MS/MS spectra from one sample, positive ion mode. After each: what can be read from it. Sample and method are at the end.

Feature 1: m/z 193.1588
mz=79.054; y=8; ion=C6H7+ | mz=81.070; y=28; ion=C6H9+ | mz=91.054; y=12; ion=C7H7+ | mz=93.070; y=25; ion=C7H9+ | mz=95.086; y=48; ion=C7H11+ | mz=97.065; y=8; ion=C6H9O+ | mz=105.070; y=18; ion=C8H9+ | mz=107.086; y=23; ion=C8H11+ | mz=109.101; y=26; ion=C8H13+ | mz=111.081; y=8; ion=C7H11O+ | mz=119.086; y=37; ion=C9H11+ | mz=121.101; y=12; ion=C9H13+ | mz=133.101; y=43 | mz=135.117; y=30; ion=C10H15+ | mz=147.117; y=19; ion=C11H15+ | mz=149.133; y=19; ion=C11H17+ | mz=175.148; y=100; ion=C13H19+ | mz=193.159; y=100; ion=precursor
Result: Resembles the [M+H-H2O]+ spectrum of FA 14:1 (m/z 209.1900); the precursor differs by -CH4. (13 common, 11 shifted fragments) Ion formula C13H21O+. The scaffold is a hypothesis. RT 484 s.

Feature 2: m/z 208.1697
mz=79.055; y=24; ion=C6H7+ | mz=81.070; y=36; ion=C6H9+ | mz=82.065; y=13; ion=C5H8N+ | mz=83.086; y=9; ion=C6H11+ | mz=84.081; y=12; ion=C5H10N+ | mz=84.960; y=18 | mz=93.070; y=33; ion=C7H9+ | mz=95.086; y=26; ion=C7H11+ | mz=96.081; y=28; ion=C6H10N+ | mz=97.101; y=9; ion=C7H13+ | mz=107.086; y=29; ion=C8H11+ | mz=110.097; y=27; ion=C7H12N+ | mz=121.101; y=20; ion=C9H13+ | mz=124.112; y=36; ion=C8H14N+ | mz=138.128; y=24; ion=C9H16N+ | mz=163.148; y=12; ion=C12H19+ | mz=180.175; y=100; ion=C12H22N+ | mz=208.169; y=27; ion=precursor
Result: Tentative composition C13H22NO+. RT 484 s.

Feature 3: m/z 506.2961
mz=87.044; y=93; ion=C4H7O2+ | mz=89.060; y=99; ion=C4H9O2+ | mz=103.075; y=20; ion=C5H11O2+ | mz=105.034; y=37; ion=C7H5O+ | mz=117.091; y=2 | mz=131.070; y=71; ion=C6H11O3+ | mz=133.086; y=34 | mz=147.102; y=2 | mz=163.076; y=100; ion=C10H11O2+ | mz=165.112; y=13; ion=C7H17O4+ | mz=175.097; y=45; ion=C8H15O4+ | mz=177.112; y=25; ion=C8H17O4+ | mz=193.107; y=2 | mz=207.020; y=2 | mz=219.123; y=2 | mz=239.128; y=3 | mz=251.149; y=29; ion=C11H23O6+ | mz=269.160; y=19; ion=C11H25O7+
Result: C24H44NO10+; most likely C24H40O10 as [M+NH4]+. No structure assigned. RT 486 s.

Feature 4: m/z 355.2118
mz=79.054; y=2 | mz=89.060; y=2 | mz=93.070; y=1 | mz=95.049; y=5; ion=C6H7O+ | mz=107.049; y=40; ion=C7H7O+ | mz=107.086; y=2 | mz=117.070; y=1 | mz=123.044; y=2 | mz=133.065; y=3 | mz=135.044; y=2 | mz=135.081; y=33; ion=C9H11O+ | mz=147.044; y=2 | mz=163.076; y=100; ion=C10H11O2+ | mz=175.111; y=2 | mz=213.142; y=1 | mz=221.118; y=3 | mz=338.264; y=2 | mz=355.210; y=4; ion=precursor
Result: Tentative composition C19H31O6+. This ion alone may not settle the call. RT 486 s.

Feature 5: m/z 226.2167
mz=81.070; y=30; ion=C6H9+ | mz=83.086; y=29; ion=C6H11+ | mz=93.070; y=29; ion=C7H9+ | mz=95.086; y=36; ion=C7H11+ | mz=97.065; y=18; ion=C6H9O+ | mz=97.101; y=35; ion=C7H13+ | mz=105.034; y=32 | mz=107.086; y=20; ion=C8H11+ | mz=109.101; y=28; ion=C8H13+ | mz=111.080; y=17; ion=C7H11O+ | mz=111.117; y=16; ion=C8H15+ | mz=114.091; y=17; ion=C6H12NO+ | mz=121.101; y=34; ion=C9H13+ | mz=135.117; y=31 | mz=149.133; y=23; ion=C11H17+ | mz=191.180; y=56; ion=C14H23+ | mz=209.191; y=31; ion=C14H25O+ | mz=226.216; y=100; ion=precursor
Result: The ion is C14H28NO+. RT 490 s.

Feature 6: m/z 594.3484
mz=87.044; y=100; ion=C4H7O2+ | mz=89.060; y=77; ion=C4H9O2+ | mz=103.075; y=12; ion=C5H11O2+ | mz=105.034; y=28; ion=C7H5O+ | mz=125.096; y=2 | mz=131.070; y=39; ion=C6H11O3+ | mz=133.086; y=49 | mz=147.102; y=6; ion=C7H15O3+ | mz=163.076; y=65; ion=C10H11O2+ | mz=163.096; y=9; ion=C7H15O4+ | mz=175.097; y=21; ion=C8H15O4+ | mz=177.112; y=14; ion=C8H17O4+ | mz=207.021; y=2 | mz=207.123; y=2 | mz=209.139; y=2 | mz=219.123; y=6; ion=C10H19O5+ | mz=253.165; y=4; ion=C11H25O6+ | mz=339.201; y=10; ion=C15H31O8+
Result: C28H52NO12+; most likely C28H48O12 as [M+NH4]+. No structure assigned. RT 491 s.

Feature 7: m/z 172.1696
mz=100.112; y=1 | mz=101.115; y=1 | mz=109.101; y=1 | mz=116.107; y=18; ion=C6H14NO+ | mz=130.159; y=19; ion=C8H20N+ | mz=172.170; y=100; ion=precursor
Result: C10H22NO+; most likely C10H21NO as [M+H]+. No structure assigned. Likely class: Carboxylic acids and derivatives. RT 494 s.
Possible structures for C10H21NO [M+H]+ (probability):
N,N-Dibutylacetamide, CCCCN(CCCC)C(C)=O: 0.17
other: 0.83

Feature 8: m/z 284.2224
mz=85.065; y=7; ion=C5H9O+ | mz=95.086; y=12; ion=C7H11+ | mz=97.065; y=6; ion=C6H9O+ | mz=97.101; y=6; ion=C7H13+ | mz=98.984; y=7 | mz=107.086; y=7; ion=C8H11+ | mz=125.096; y=7; ion=C8H13O+ | mz=127.112; y=100; ion=C8H15O+ | mz=139.075; y=15; ion=C8H11O2+ | mz=158.191; y=16; ion=C10H24N+ | mz=163.039; y=18 | mz=170.118; y=14; ion=C9H16NO2+ | mz=189.112; y=7 | mz=193.159; y=6; ion=C13H21O+ | mz=210.185; y=7; ion=C13H24NO+ | mz=225.091; y=9 | mz=249.185; y=11; ion=C16H25O2+ | mz=266.212; y=6; ion=C16H28NO2+
Result: The ion is C16H30NO3+. RT 495 s.

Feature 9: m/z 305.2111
mz=85.065; y=13; ion=C5H9O+ | mz=95.086; y=10; ion=C7H11+ | mz=119.086; y=18; ion=C9H11+ | mz=143.086; y=18; ion=C11H11+ | mz=145.101; y=10; ion=C11H13+ | mz=157.101; y=11; ion=C12H13+ | mz=159.117; y=8; ion=C12H15+ | mz=161.096; y=15; ion=C11H13O+ | mz=171.117; y=14; ion=C13H15+ | mz=185.133; y=11; ion=C14H17+ | mz=201.164; y=8; ion=C15H21+ | mz=213.128; y=13 | mz=227.179; y=25; ion=C17H23+ | mz=229.159; y=15; ion=C16H21O+ | mz=245.190; y=35; ion=C17H25O+ | mz=269.190; y=39; ion=C19H25O+ | mz=287.201; y=100; ion=C19H27O2+ | mz=305.211; y=8; ion=precursor
Result: The ion is C19H29O3+. RT 496 s.

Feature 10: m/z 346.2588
mz=84.045; y=32; ion=C4H6NO+ | mz=85.029; y=9; ion=C4H5O2+ | mz=87.044; y=3 | mz=89.060; y=23 | mz=98.060; y=4 | mz=109.065; y=3 | mz=129.055; y=16; ion=C6H9O3+ | mz=130.159; y=13; ion=C8H20N+ | mz=133.086; y=14 | mz=155.107; y=2 | mz=168.175; y=8; ion=C11H22N+ | mz=196.170; y=100; ion=C12H22NO+ | mz=240.196; y=20; ion=C14H26NO2+ | mz=261.185; y=2 | mz=279.196; y=7; ion=C17H27O3+ | mz=302.232; y=5; ion=C16H32NO4+ | mz=311.222; y=2 | mz=346.259; y=45; ion=precursor
Result: Tentative composition C18H36NO5+. RT 496 s.

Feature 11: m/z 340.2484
mz=85.065; y=5; ion=C5H9O+ | mz=119.086; y=6; ion=C9H11+ | mz=143.086; y=5; ion=C11H11+ | mz=161.096; y=8; ion=C11H13O+ | mz=171.117; y=5; ion=C13H15+ | mz=185.133; y=4 | mz=211.148; y=4 | mz=213.127; y=5 | mz=227.180; y=15; ion=C17H23+ | mz=229.159; y=6; ion=C16H21O+ | mz=241.195; y=4 | mz=245.054; y=11 | mz=245.190; y=18; ion=C17H25O+ | mz=259.206; y=4; ion=C18H27O+ | mz=269.190; y=22; ion=C19H25O+ | mz=287.201; y=100; ion=C19H27O2+ | mz=305.075; y=4 | mz=305.211; y=25; ion=C19H29O3+
Result: C19H34NO4+; most likely C19H30O4 as [M+NH4]+. No structure assigned. RT 497 s.

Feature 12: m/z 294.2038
mz=87.044; y=3 | mz=95.085; y=2 | mz=109.101; y=3 | mz=143.106; y=3 | mz=157.049; y=2 | mz=157.122; y=2 | mz=161.096; y=9; ion=C11H13O+ | mz=165.054; y=3 | mz=171.138; y=100; ion=C10H19O2+ | mz=175.112; y=3 | mz=188.107; y=9 | mz=203.107; y=7 | mz=221.117; y=24 | mz=249.148; y=2 | mz=259.169; y=2 | mz=277.143; y=2 | mz=277.176; y=2 | mz=294.204; y=70; ion=precursor
Result: The ion is C15H29NNaO3+. This ion alone may not settle the call. RT 497 s.

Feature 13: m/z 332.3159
mz=85.101; y=2; ion=C6H13+ | mz=88.076; y=18; ion=C4H10NO+ | mz=95.086; y=1 | mz=102.091; y=5; ion=C5H12NO+ | mz=109.101; y=1 | mz=132.102; y=1; ion=C6H14NO2+ | mz=146.118; y=1 | mz=150.113; y=7; ion=C6H16NO3+ | mz=205.122; y=1 | mz=223.133; y=1 | mz=265.143; y=1 | mz=270.279; y=18; ion=C17H36NO+ | mz=314.306; y=1; ion=C19H40NO2+ | mz=332.316; y=100; ion=precursor
Result: The ion is C19H42NO3+. Likely class: Organonitrogen compounds. RT 500 s.

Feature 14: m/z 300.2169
mz=81.070; y=20; ion=C6H9+ | mz=89.060; y=100 | mz=95.086; y=32; ion=C7H11+ | mz=109.065; y=22; ion=C7H9O+ | mz=109.101; y=28; ion=C8H13+ | mz=111.044; y=21; ion=C6H7O2+ | mz=116.107; y=38 | mz=123.081; y=34; ion=C8H11O+ | mz=133.086; y=60 | mz=135.080; y=30; ion=C9H11O+ | mz=137.096; y=21; ion=C9H13O+ | mz=183.102; y=49; ion=C10H15O3+ | mz=197.117; y=44; ion=C11H17O3+ | mz=223.169; y=20; ion=C14H23O2+ | mz=237.185; y=38; ion=C15H25O2+ | mz=247.169; y=40; ion=C16H23O2+ | mz=265.180; y=61; ion=C16H25O3+ | mz=283.190; y=56; ion=C16H27O4+
Result: The ion is C16H30NO4+. RT 502 s.

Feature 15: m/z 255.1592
mz=81.070; y=6; ion=C6H9+ | mz=95.086; y=11; ion=C7H11+ | mz=97.065; y=6; ion=C6H9O+ | mz=107.086; y=5; ion=C8H11+ | mz=109.101; y=19; ion=C8H13+ | mz=121.101; y=5; ion=C9H13+ | mz=123.117; y=5; ion=C9H15+ | mz=125.096; y=5; ion=C8H13O+ | mz=133.101; y=5 | mz=135.117; y=4; ion=C10H15+ | mz=137.096; y=8; ion=C9H13O+ | mz=139.075; y=13; ion=C8H11O2+ | mz=149.133; y=14; ion=C11H17+ | mz=151.148; y=12; ion=C11H19+ | mz=167.143; y=8; ion=C11H19O+ | mz=195.138; y=100; ion=C12H19O2+ | mz=237.221; y=8 | mz=255.160; y=11; ion=precursor
Result: The ion is C14H23O4+. RT 502 s.

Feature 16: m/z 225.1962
mz=81.070; y=2; ion=C6H9+ | mz=83.086; y=6; ion=C6H11+ (*C1CCCCC1) | mz=95.085; y=2 | mz=100.112; y=43; ion=C6H14N+ (*NC1CCCCC1) | mz=109.065; y=3; ion=C7H9O+ | mz=123.080; y=1 | mz=143.118; y=8; ion=C7H15N2O+ (*NC(=O)NC1CCCCC1) | mz=210.125; y=4 | mz=225.195; y=100; ion=precursor
Result: C13H24N2O, seen as [M+H]+; assigned to Dicyclohexylurea, O=C(NC1CCCCC1)NC1CCCCC1. Likely class: Organic carbonic acids and derivatives. RT 504 s.
Possible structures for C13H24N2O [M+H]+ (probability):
Dicyclohexylurea, O=C(NC1CCCCC1)NC1CCCCC1: 0.97
other: 0.03

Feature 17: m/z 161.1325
mz=79.054; y=9; ion=C6H7+ | mz=81.070; y=11; ion=C6H9+ | mz=91.054; y=21; ion=C7H7+ | mz=93.070; y=9; ion=C7H9+ | mz=95.086; y=6; ion=C7H11+ | mz=105.070; y=27; ion=C8H9+ | mz=107.085; y=2 | mz=117.070; y=2; ion=C9H9+ | mz=119.086; y=46; ion=C9H11+ | mz=131.086; y=2 | mz=133.101; y=38 | mz=161.133; y=100; ion=precursor
Result: The ion is C12H17+. RT 505 s.

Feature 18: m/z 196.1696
mz=81.070; y=12; ion=C6H9+ | mz=83.086; y=4; ion=C6H11+ | mz=84.081; y=5; ion=C5H10N+ | mz=89.060; y=4 | mz=90.063; y=3 | mz=91.054; y=3; ion=C7H7+ | mz=93.070; y=3; ion=C7H9+ | mz=95.086; y=12; ion=C7H11+ | mz=107.086; y=4; ion=C8H11+ | mz=109.101; y=3; ion=C8H13+ | mz=125.964; y=3 | mz=131.951; y=3 | mz=149.133; y=6; ion=C11H17+ | mz=149.962; y=5 | mz=161.132; y=6; ion=C12H17+ | mz=178.159; y=6; ion=C12H20N+ | mz=179.143; y=5; ion=C12H19O+ | mz=196.170; y=100; ion=precursor
Result: The ion is C12H22NO+. RT 505 s.

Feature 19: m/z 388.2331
mz=87.044; y=30; ion=C4H7O2+ | mz=89.060; y=60; ion=C4H9O2+ | mz=119.086; y=5; ion=C9H11+ | mz=131.070; y=7; ion=C6H11O3+ | mz=133.086; y=100 | mz=147.080; y=1 | mz=151.097; y=1 | mz=175.097; y=34; ion=C8H15O4+ | mz=177.127; y=3 | mz=193.107; y=2 | mz=195.065; y=2 | mz=205.122; y=13; ion=C13H17O2+ | mz=221.117; y=6 | mz=265.144; y=3 | mz=283.118; y=1 | mz=353.197; y=2
Result: The ion is C19H34NO7+. This ion alone may not settle the call. RT 505 s.

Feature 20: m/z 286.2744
mz=85.101; y=4 | mz=86.060; y=32; ion=C4H8NO+ | mz=95.086; y=1 | mz=100.076; y=18; ion=C5H10NO+ | mz=104.071; y=3 | mz=209.190; y=2 | mz=254.212; y=1 | mz=268.264; y=100; ion=C17H34NO+ | mz=286.274; y=49; ion=precursor
Result: C17H36NO2+; most likely C17H35NO2 as [M+H]+. No structure assigned. RT 507 s.

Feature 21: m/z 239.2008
mz=81.070; y=30; ion=C6H9+ | mz=89.060; y=24 | mz=93.070; y=21; ion=C7H9+ | mz=95.086; y=28; ion=C7H11+ | mz=99.044; y=100; ion=C5H7O2+ | mz=107.086; y=21; ion=C8H11+ | mz=109.101; y=16; ion=C8H13+ | mz=119.086; y=19; ion=C9H11+ | mz=121.101; y=35; ion=C9H13+ | mz=123.081; y=77; ion=C8H11O+ | mz=127.075; y=25; ion=C7H11O2+ | mz=133.101; y=20 | mz=147.117; y=16 | mz=161.133; y=17; ion=C12H17+ | mz=163.148; y=26; ion=C12H19+ | mz=175.148; y=17; ion=C13H19+ | mz=203.180; y=26; ion=C15H23+ | mz=239.201; y=40; ion=precursor
Result: The ion is C15H27O2+. RT 508 s.

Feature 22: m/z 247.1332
mz=124.087; y=10 | mz=145.101; y=1 | mz=149.060; y=3 | mz=155.085; y=2 | mz=159.080; y=1 | mz=167.086; y=1 | mz=168.094; y=4 | mz=169.101; y=52; ion=C13H13+ | mz=171.081; y=10; ion=C12H11O+ | mz=183.117; y=26; ion=C14H15+ | mz=187.112; y=10; ion=C13H15O+ | mz=189.091; y=2 | mz=193.102; y=5; ion=C15H13+ | mz=196.088; y=4 | mz=211.112; y=100; ion=C15H15O+ | mz=219.138; y=1 | mz=229.123; y=27; ion=C15H17O2+ | mz=247.133; y=88; ion=precursor
Result: The ion is C15H19O3+. RT 510 s.

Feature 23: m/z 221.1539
mz=90.977; y=5 | mz=93.070; y=8; ion=C7H9+ | mz=105.070; y=9; ion=C8H9+ | mz=107.086; y=5; ion=C8H11+ | mz=119.086; y=33; ion=C9H11+ | mz=121.101; y=59; ion=C9H13+ | mz=123.044; y=3 | mz=133.101; y=7 | mz=135.117; y=4 | mz=145.101; y=9; ion=C11H13+ | mz=159.117; y=5; ion=C12H15+ | mz=161.097; y=5; ion=C11H13O+ | mz=161.133; y=100; ion=C12H17+ | mz=163.112; y=17; ion=C11H15O+ | mz=179.143; y=10; ion=C12H19O+ | mz=185.133; y=7; ion=C14H17+ | mz=203.143; y=24; ion=C14H19O+ | mz=221.154; y=25; ion=precursor
Result: The ion is C14H21O2+. RT 514 s.

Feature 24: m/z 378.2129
mz=79.054; y=43; ion=C6H7+ | mz=81.070; y=1 | mz=91.055; y=2 | mz=93.070; y=53; ion=C7H9+ | mz=95.049; y=2 | mz=95.086; y=1 | mz=121.101; y=100; ion=C9H13+ | mz=139.112; y=3 | mz=181.123; y=2 | mz=241.143; y=4 | mz=301.165; y=12; ion=C15H25O6+
Result: C17H32NO8+; most likely C17H28O8 as [M+NH4]+. No structure assigned. Likely class: Carboxylic acids and derivatives. RT 515 s.
Possible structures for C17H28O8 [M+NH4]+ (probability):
4,6,8-triacetyloxynonan-2-yl acetate, CC(=O)OC(C)CC(CC(CC(C)OC(C)=O)OC(C)=O)OC(C)=O: 0.21
[5-acetyloxy-3,3-bis(2-acetyloxyethyl)pentyl] acetate, CC(=O)OCCC(CCOC(C)=O)(CCOC(C)=O)CCOC(C)=O: 0.14
[(2R,3R,4R,5S)-3,4,5-triacetyloxynonan-2-yl] acetate, CCCCC(OC(C)=O)C(OC(C)=O)C(OC(C)=O)C(C)OC(C)=O: 0.06
other: 0.59

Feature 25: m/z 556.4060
mz=87.044; y=5; ion=C4H7O2+ | mz=87.081; y=2 | mz=89.060; y=6; ion=C4H9O2+ | mz=97.065; y=18; ion=C6H9O+ | mz=99.081; y=5; ion=C6H11O+ | mz=101.096; y=6; ion=C6H13O+ | mz=115.076; y=79; ion=C6H11O2+ | mz=117.091; y=100; ion=C6H13O2+ | mz=129.091; y=2 | mz=131.070; y=1 | mz=133.086; y=4 | mz=173.117; y=4 | mz=175.133; y=40; ion=C9H19O3+ | mz=231.159; y=3 | mz=233.175; y=14; ion=C12H25O4+ | mz=289.203; y=2 | mz=291.217; y=3 | mz=556.403; y=4; ion=precursor
Result: C27H58NO10+; most likely C27H54O10 as [M+NH4]+. No structure assigned. RT 516 s.

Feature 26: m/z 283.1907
mz=93.070; y=17; ion=C7H9+ | mz=107.086; y=19; ion=C8H11+ | mz=109.101; y=36; ion=C8H13+ | mz=121.101; y=100; ion=C9H13+ | mz=135.117; y=22; ion=C10H15+ | mz=137.096; y=25; ion=C9H13O+ | mz=151.112; y=15; ion=C10H15O+ | mz=153.091; y=36; ion=C9H13O2+ | mz=155.107; y=11; ion=C9H15O2+ | mz=163.112; y=63; ion=C11H15O+ | mz=165.091; y=28; ion=C10H13O2+ | mz=181.122; y=14; ion=C11H17O2+ | mz=183.102; y=58; ion=C10H15O3+ | mz=219.175; y=13; ion=C15H23O+ | mz=237.185; y=58; ion=C15H25O2+ | mz=247.169; y=18; ion=C16H23O2+ | mz=265.180; y=86; ion=C16H25O3+ | mz=283.191; y=15; ion=precursor
Result: The ion is C16H27O4+. RT 519 s.

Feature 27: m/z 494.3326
mz=87.044; y=24; ion=C4H7O2+ | mz=89.060; y=34; ion=C4H9O2+ | mz=113.023; y=5; ion=C5H5O3+ | mz=127.039; y=7; ion=C6H7O3+ | mz=131.070; y=6; ion=C6H11O3+ | mz=133.086; y=21 | mz=141.091; y=5; ion=C8H13O2+ | mz=165.091; y=5; ion=C10H13O2+ | mz=171.065; y=10; ion=C8H11O4+ | mz=177.113; y=5; ion=C8H17O4+ | mz=183.101; y=5; ion=C10H15O3+ | mz=219.123; y=5; ion=C10H19O5+ | mz=227.128; y=61; ion=C12H19O4+ | mz=239.169; y=6 | mz=241.180; y=5; ion=C14H25O3+ | mz=300.290; y=8; ion=C18H38NO2+ | mz=421.243; y=100; ion=C20H37O9+ | mz=459.296; y=18; ion=C24H43O8+
Result: Tentative composition C24H48NO9+. RT 521 s.

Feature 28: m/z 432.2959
mz=87.044; y=2 | mz=89.060; y=39; ion=C4H9O2+ | mz=133.086; y=36 | mz=151.097; y=4 | mz=177.112; y=6; ion=C8H17O4+ | mz=177.128; y=24; ion=C12H17O+ | mz=195.123; y=5; ion=C8H19O5+ | mz=239.149; y=100; ion=C10H23O6+
Result: Tentative composition C22H42NO7+. RT 522 s.

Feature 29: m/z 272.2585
mz=85.101; y=1; ion=C6H13+ | mz=86.060; y=1 | mz=95.086; y=1 | mz=99.044; y=1 | mz=100.076; y=24; ion=C5H10NO+ | mz=104.071; y=13; ion=C4H10NO2+ | mz=109.101; y=1 | mz=168.089; y=1 | mz=169.092; y=1 | mz=219.175; y=1 | mz=237.149; y=1 | mz=237.185; y=2 | mz=254.211; y=1 | mz=254.248; y=3; ion=C16H32NO+ | mz=255.107; y=1 | mz=272.259; y=100; ion=precursor
Result: C16H34NO2+; most likely C16H33NO2 as [M+H]+. No structure assigned. RT 523 s.

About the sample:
Source given for the study: Ocean Environmental Samples
MS platform: Q Exactive
Method: Q Exactive LC-MS
Project: 220420 PlumesBlooms EnvMetabOrbi
